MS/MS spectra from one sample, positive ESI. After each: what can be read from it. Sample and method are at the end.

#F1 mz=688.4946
79.054 11 C6H7+
81.070 25 C6H9+
83.086 11 C6H11+
85.101 13 C6H13+
91.054 7 C7H7+
93.070 14 C7H9+
95.086 31 C7H11+
97.101 6 C7H13+
105.070 9 C8H9+
107.086 14 C8H11+
109.101 20 C8H13+
121.101 12 C9H13+
123.117 11 C9H15+
131.086 4 C10H11+
133.102 4 C10H13+
135.117 7 C10H15+
149.133 4
155.010 13 C3H8O5P+
161.132 3
169.025 7 C4H10O5P+
239.237 3
261.221 11 C18H29O+
313.271 7
317.248 7 C21H33O2+
335.260 7
559.473 19 C36H63O4+
573.488 100
576.507 28
What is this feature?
Composition C37H71NO8P+; not identified further. Class: Glycerophospholipids. Elutes at 5.5 min.

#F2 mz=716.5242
79.054 5 C6H7+
81.070 29 C6H9+
83.086 10 C6H11+
85.101 8 C6H13+
91.054 5 C7H7+
93.070 9 C7H9+
95.086 27 C7H11+
97.101 6 C7H13+
105.070 3
107.085 6 C8H11+
109.101 15 C8H13+
119.086 2
121.101 5 C9H13+
123.117 9 C9H15+
133.101 4
135.118 3
239.237 2
263.237 2
306.279 2
335.258 3
573.486 9 C37H65O4+
575.503 100 C37H67O4+
587.504 4
601.519 5
Identity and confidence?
PE 34:2, C39H74NO8P, [M+H]+; phosphatidylethanolamine by its class-specific fragments. Elutes at 5.5 min.

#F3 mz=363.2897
81.070 4 C6H9+
88.947 2
95.086 11 C7H11+
95.919 3
100.962 2
119.085 5 C9H11+
121.102 4 C9H13+
123.081 31 C8H11O+
123.117 4 C9H15+
135.116 3 C10H15+
179.143 49 C12H19O+
263.198 3
307.226 11 C19H31O3+
331.263 6 C22H35O2+
363.290 100 precursor
Best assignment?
Composition C23H39O3+; not identified further. Class: Fatty Acyls. Elutes at 5.7 min.

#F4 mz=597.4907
79.054 43 C6H7+
81.070 90 C6H9+
83.086 13 C6H11+
91.054 22 C7H7+
93.070 51 C7H9+
95.086 70 C7H11+
97.101 7 C7H13+
105.070 23 C8H9+
107.086 36 C8H11+
109.101 26 C8H13+
111.081 4 C7H11O+
117.070 4 C9H9+
119.086 23 C9H11+
121.101 41 C9H13+
123.117 17 C9H15+
131.086 5 C10H11+
133.101 23 C10H13+
135.117 27 C10H15+
145.101 7 C11H13+
147.117 14 C11H15+
149.133 15 C11H17+
157.101 4 C12H13+
159.117 7 C12H15+
161.132 13 C12H17+
173.132 6 C13H17+
317.249 3
552.270 3
597.488 100 precursor
Annotation?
Composition C39H65O4+; not identified further. Class: Glycerolipids. Elutes at 5.6 min.

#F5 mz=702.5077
79.054 8 C6H7+
81.070 17 C6H9+
83.086 7 C6H11+
85.101 7 C6H13+
91.054 4 C7H7+
93.070 13 C7H9+
95.086 20 C7H11+
97.101 5 C7H13+
105.070 4
107.086 8 C8H11+
109.101 10 C8H13+
113.000 3
119.086 5 C9H11+
121.101 9 C9H13+
123.117 4
131.086 3
133.101 3
135.117 6 C10H15+
145.101 2
147.117 2
149.133 3
159.117 2
169.026 10 C4H10O5P+
239.237 4 C16H31O+
261.223 3
313.274 4
317.247 3
573.488 100 C37H65O4+
Which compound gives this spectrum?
Composition C38H73NO8P+; not identified further. Class: Glycerophospholipids. Elutes at 6.1 min.

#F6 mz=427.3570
81.070 11 C6H9+
83.086 9 C6H11+
93.070 4
95.086 16 C7H11+
97.065 4
97.101 9 C7H13+
105.070 7 C8H9+
109.101 18 C8H13+
119.086 11 C9H11+
121.101 8 C9H13+
123.117 9 C9H15+
133.101 13 C10H13+
135.117 4
137.132 4 C10H17+
145.101 8 C11H13+
147.117 9 C11H15+
149.133 4
157.101 10 C12H13+
159.117 10 C12H15+
161.133 4 C12H17+
171.117 4 C13H15+
173.133 7 C13H17+
177.127 4
211.148 7 C16H19+
251.179 4
391.337 17 C29H43+
409.347 100 C29H45O+
427.357 20 precursor
Best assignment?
Composition C29H47O2+; not identified further. Class: Steroids and steroid derivatives. Elutes at 5.9 min.

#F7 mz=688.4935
79.054 9 C6H7+
81.070 26 C6H9+
83.086 5 C6H11+
85.101 5 C6H13+
93.070 15 C7H9+
95.086 30 C7H11+
97.101 4
98.105 4
107.086 7 C8H11+
109.101 16 C8H13+
121.101 6 C9H13+
123.117 4 C9H15+
133.101 6 C10H13+
135.117 7 C10H15+
149.133 5 C11H17+
153.911 4
169.026 16 C4H10O5P+
259.021 4
261.221 4
322.813 4
365.201 5
559.473 100 C36H63O4+
573.492 8
576.506 7
Best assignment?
Composition C37H71NO8P+; not identified further. Class: Glycerophospholipids. Elutes at 6.0 min.

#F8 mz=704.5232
79.055 3
81.070 22 C6H9+
83.086 7 C6H11+
85.101 6 C6H13+
91.054 3
93.070 5 C7H9+
95.086 23 C7H11+
97.101 4 C7H13+
105.070 2
107.085 4
109.101 11 C8H13+
113.000 3
121.101 3
123.117 7 C9H15+
133.101 3
135.117 3
137.133 3
169.026 8 C4H10O5P+
239.237 4
263.237 3
313.274 2
575.503 100 C37H67O4+
Which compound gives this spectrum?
Composition C38H75NO8P+; not identified further. Class: Glycerophospholipids. Elutes at 5.6 min.

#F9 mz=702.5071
79.054 7 C6H7+
81.070 13 C6H9+
83.086 7 C6H11+
85.101 6 C6H13+
91.054 3
93.070 10 C7H9+
95.086 17 C7H11+
97.101 3
105.070 2
107.086 6 C8H11+
109.101 7 C8H13+
113.000 3
119.086 3
121.101 8 C9H13+
123.117 3
131.086 3
133.101 4
135.117 5 C10H15+
161.132 3
169.026 7 C4H10O5P+
239.237 3
261.221 4
313.274 4
317.247 3
573.488 100 C37H65O4+
What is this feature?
Composition C38H73NO8P+; not identified further. Class: Glycerophospholipids. Elutes at 6.1 min.

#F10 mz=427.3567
81.070 11 C6H9+
83.086 66 C6H11+
91.054 6 C7H7+
93.070 8 C7H9+
95.086 13 C7H11+
97.065 2
97.101 7 C7H13+
105.070 3
107.085 3
109.101 13 C8H13+
121.101 8 C9H13+
133.101 17 C10H13+
135.117 2
147.117 3
155.086 3
157.101 3
159.117 6 C12H15+
161.096 4
197.133 3
199.149 3
211.148 3
251.180 6
253.195 12 C19H25+
271.207 6 C19H27O+
324.325 24
391.336 9 C29H43+
409.347 100 C29H45O+
427.357 20 precursor
What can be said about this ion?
Likely formula C29H46O2 ([M+H]+, ion C29H47O2+). Class: Steroids and steroid derivatives. Elutes at 5.6 min.
Structure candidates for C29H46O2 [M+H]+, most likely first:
- 7-Oxostigmasterol, CCC(C=CC(C)C1CCC2C3C(=O)C=C4CC(O)CCC4(C)C3CCC12C)C(C)C, p=16%
- 6-Hydroxystigmasta-4,22-dien-3-one, CCC(C=CC(C)C1CCC2C3CC(O)C4=CC(=O)CCC4(C)C3CCC12C)C(C)C, p=13%
- CCC(C=CC(C)C1CCC2C3CC(=O)C4CC5OC5CC4(C)C3CCC12C)C(C)C, p=10%
- something else, p=61%

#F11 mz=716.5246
79.054 5 C6H7+
81.070 27 C6H9+
83.086 12 C6H11+
85.101 25 C6H13+
87.044 9 C4H7O2+
89.060 100
93.070 8 C7H9+
95.086 23 C7H11+
97.101 13 C7H13+
105.070 3
107.086 6 C8H11+
109.101 15 C8H13+
117.091 6 C6H13O2+
121.101 9 C9H13+
123.117 7 C9H15+
133.086 49
135.117 5 C10H15+
137.132 3
169.026 6 C4H10O5P+
177.112 14
285.279 5 C18H37O2+
306.278 3
309.134 5
313.273 5 C19H37O3+
573.488 28 C37H65O4+
575.504 82 C37H67O4+
587.499 7
601.516 3
What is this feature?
PE 34:2, C39H74NO8P, [M+H]+; phosphatidylethanolamine by its class-specific fragments. Elutes at 5.7 min.

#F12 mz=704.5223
79.055 4 C6H7+
81.070 22 C6H9+
83.086 7 C6H11+
85.101 6 C6H13+
91.054 2
93.070 4
95.086 20 C7H11+
97.101 5 C7H13+
107.086 4
109.101 11 C8H13+
113.000 2
121.101 4
123.117 7 C9H15+
133.101 3
137.133 3
169.026 8 C4H10O5P+
239.238 3
263.237 3
575.503 100 C37H67O4+
Identity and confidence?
Composition C38H75NO8P+; not identified further. Class: Glycerophospholipids. Elutes at 5.9 min.

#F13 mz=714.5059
79.055 5 C6H7+
81.070 45 C6H9+
83.086 10 C6H11+
91.054 6 C7H7+
93.070 20 C7H9+
95.086 37 C7H11+
97.101 5 C7H13+
107.086 17 C8H11+
109.101 28 C8H13+
119.086 8 C9H11+
121.101 18 C9H13+
133.101 10 C10H13+
135.117 7 C10H15+
147.835 4
283.263 21 C18H35O2+
573.487 27 C37H65O4+
585.489 100 C38H65O4+
599.502 23
682.219 6
What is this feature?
[M+H]+ of PE 34:3, C39H72NO8P. Elutes at 5.7 min.

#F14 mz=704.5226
79.054 3
81.070 22 C6H9+
83.086 7 C6H11+
85.101 6 C6H13+
91.054 2
93.070 6 C7H9+
95.086 23 C7H11+
97.101 3
107.085 4
109.101 12 C8H13+
113.000 3
119.086 2
121.101 3
123.117 6 C9H15+
133.101 3
137.133 2
147.117 3
169.026 9 C4H10O5P+
239.237 3
263.237 3
313.274 3
575.503 100 C37H67O4+
Best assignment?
Composition C38H75NO8P+; not identified further. Class: Glycerophospholipids. Elutes at 5.8 min.

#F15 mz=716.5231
79.055 6 C6H7+
81.070 32 C6H9+
83.086 12 C6H11+
85.101 10 C6H13+
91.054 4
93.070 10 C7H9+
95.086 31 C7H11+
97.101 7 C7H13+
107.086 5 C8H11+
109.101 15 C8H13+
119.086 2
121.101 6 C9H13+
123.117 8 C9H15+
133.101 6 C10H13+
135.117 5 C10H15+
147.117 2
239.237 2
263.237 4
306.280 3
573.491 11 C37H65O4+
575.503 100 C37H67O4+
587.506 3
601.517 6
What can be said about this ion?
Lipid: PE 34:2 (C39H74NO8P, [M+H]+). Only the total of carbons and double bonds is known. Elutes at 5.5 min.

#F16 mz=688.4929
79.055 9 C6H7+
81.070 21 C6H9+
83.086 6 C6H11+
85.102 5 C6H13+
91.054 5 C7H7+
93.070 13 C7H9+
95.086 24 C7H11+
97.101 5 C7H13+
105.070 3
107.086 8 C8H11+
109.101 13 C8H13+
113.000 2
119.086 2
121.101 13 C9H13+
123.117 5 C9H15+
133.101 6 C10H13+
135.117 7 C10H15+
145.101 2
149.133 3
169.026 10 C4H10O5P+
225.221 2
317.247 2
337.273 7 C21H37O3+
559.473 100 C36H63O4+
573.488 6
576.507 7
Best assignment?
Composition C37H71NO8P+; not identified further. Class: Glycerophospholipids. Elutes at 5.8 min.

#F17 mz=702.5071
79.054 8 C6H7+
81.070 19 C6H9+
83.086 8 C6H11+
85.101 8 C6H13+
91.054 5 C7H7+
93.070 15 C7H9+
95.086 21 C7H11+
97.101 6 C7H13+
105.070 3
107.085 5 C8H11+
109.101 14 C8H13+
113.000 3
119.085 4 C9H11+
121.101 9 C9H13+
123.117 5 C9H15+
131.086 4
133.101 4
135.117 5 C10H15+
149.133 3
169.026 8 C4H10O5P+
239.237 3
261.221 3
313.273 4 C19H37O3+
573.488 100 C37H65O4+
Identity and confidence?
Composition C38H73NO8P+; not identified further. Class: Glycerophospholipids. Elutes at 5.9 min.

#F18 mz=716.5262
79.055 6 C6H7+
81.070 22 C6H9+
83.086 10 C6H11+
85.101 7 C6H13+
91.054 4 C7H7+
93.070 7 C7H9+
95.086 22 C7H11+
97.101 6 C7H13+
107.086 6 C8H11+
109.101 15 C8H13+
121.102 6 C9H13+
123.117 7 C9H15+
133.101 3
135.117 4 C10H15+
137.133 2
147.117 4
169.026 2
239.237 5 C16H31O+
263.236 4
306.278 5
313.272 3
573.488 12 C37H65O4+
575.503 100 C37H67O4+
587.505 4 C38H67O4+
601.518 5
What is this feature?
PE 34:2, C39H74NO8P, [M+H]+; phosphatidylethanolamine by its class-specific fragments. Elutes at 5.5 min.

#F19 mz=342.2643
79.054 7 C6H7+
81.070 13 C6H9+
91.054 5 C7H7+
93.070 8 C7H9+
95.049 6 C6H7O+
95.086 12 C7H11+
97.101 14 C7H13+
107.049 4
107.086 6 C8H11+
109.101 5 C8H13+
119.086 8 C9H11+
121.101 5 C9H13+
125.096 100 C8H13O+
133.101 7 C10H13+
135.080 5 C9H11O+
137.096 9 C9H13O+
149.096 5 C10H13O+
151.112 16 C10H15O+
159.117 5 C12H15+
163.112 4 C11H15O+
177.128 13 C12H17O+
191.143 6
229.196 5 C17H25+
247.207 4
257.190 12 C18H25O+
275.200 29 C18H27O2+
293.211 7 C18H29O3+
307.227 14 C19H31O3+
What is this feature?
Composition C19H36NO4+; not identified further. Class: Fatty Acyls. Elutes at 5.5 min.

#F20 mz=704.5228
79.054 4
81.070 21 C6H9+
83.086 8 C6H11+
85.101 7 C6H13+
91.054 2
93.070 6 C7H9+
95.086 23 C7H11+
97.101 4 C7H13+
107.086 4
109.101 13 C8H13+
113.000 2
119.086 2
121.101 3
123.117 7 C9H15+
133.101 2
135.117 2
137.133 2
169.026 8 C4H10O5P+
239.237 3
263.237 3
313.273 2
575.503 100 C37H67O4+
Best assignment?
Composition C38H75NO8P+; not identified further. Class: Glycerophospholipids. Elutes at 5.7 min.

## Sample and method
Organism or sample type: Cucumis melo
MS platform: Q Exactive
Study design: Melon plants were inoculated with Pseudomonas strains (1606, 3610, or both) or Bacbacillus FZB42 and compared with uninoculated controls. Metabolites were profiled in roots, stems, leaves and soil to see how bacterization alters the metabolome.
Material: stem 5
Treatment: Pseudomonas 3610
Dataset: bacterized plants
Repository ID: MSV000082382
